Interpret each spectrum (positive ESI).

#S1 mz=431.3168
105.0695;0.03 107.0853;0.03 109.1014;0.04 113.0595;0.03 121.1016;0.10(C9H13+)
131.0847;0.06(C10H11+) 133.1014;0.10(C10H13+) 135.1158;0.03 143.0851;0.04(C11H11+) 145.1011;0.09(C11H13+)
147.1174;0.14(C11H15+) 151.1112;0.03 157.1017;0.34(C12H13+) 158.1049;0.03 159.1168;0.16(C12H15+)
160.1207;0.03 171.1166;0.07(C13H15+) 173.1317;0.05(C13H17+) 175.1124;0.10(C12H15O+) 185.1322;0.03
197.1324;0.07(C15H17+) 211.1482;0.06(C16H19+) 213.1641;0.04 224.1559;0.03 225.1633;0.05(C17H21+)
253.1955;0.80(C19H25+) 254.1982;0.14 271.2062;0.96(C19H27O+) 272.2096;0.15 355.2635;0.11(C24H35O2+)
356.2663;0.03 395.2921;0.03 413.3059;0.89(C27H41O3+) 414.3094;0.24 415.3118;0.03
431.3165;1.00(precursor)
Identity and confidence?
The ion is C27H43O4+. Class: Steroids and steroid derivatives. (p = 1.00). Elutes at 7.2 min.

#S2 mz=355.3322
128.1061;0.23(C7H14NO+) 129.1067;0.03 130.0649;0.03 145.1333;0.49(C7H17N2O+) 146.1353;0.05
161.1339;0.03 211.2206;0.02 263.2415;0.02 296.2953;0.04(C19H38NO+) 297.2971;0.02
313.3202;0.04(C19H41N2O+) 314.3274;0.04 353.2663;0.03 355.3308;1.00(precursor)
Annotation?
The ion is C21H43N2O2+. (p = 0.96). Elutes at 7.6 min.

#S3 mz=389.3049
95.0845;0.03 105.0690;0.04 107.0845;0.04(C8H11+) 109.1017;0.06(C8H13+) 119.0843;0.07
121.1003;0.11(C9H13+) 123.0781;0.05 131.0846;0.05(C10H11+) 133.1001;0.06(C10H13+) 135.1178;0.08
145.1014;0.06(C11H13+) 149.1321;0.06(C11H17+) 159.1161;0.07(C12H15+) 160.1186;0.04 161.1315;0.10(C12H17+)
163.1463;0.04 173.1312;0.04 175.1083;0.04 175.1473;0.06(C13H19+) 187.1473;0.04(C14H19+)
189.1618;0.05 195.1360;0.04 201.1659;0.04 203.1767;0.06 209.1536;0.08(C13H21O2+)
215.1782;0.06(C16H23+) 229.1954;0.06(C17H25+) 235.1665;0.06 261.1832;0.06(C17H25O2+) 275.2027;0.06
289.2126;0.05 321.2568;0.08(C24H33+) 339.2670;0.10(C24H35O+) 355.2824;0.08 371.2932;1.00(C25H39O2+)
372.2954;0.19
Best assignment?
The ion is C25H41O3+. Class: Steroids and steroid derivatives. (p = 1.00). Elutes at 7.7 min.

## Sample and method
Species: Homo sapiens
Instrument: maXis
Study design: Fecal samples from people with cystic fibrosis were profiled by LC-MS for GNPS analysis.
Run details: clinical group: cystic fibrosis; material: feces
Title: CF Fecal study
Keywords: cystic fibrosis, fecal
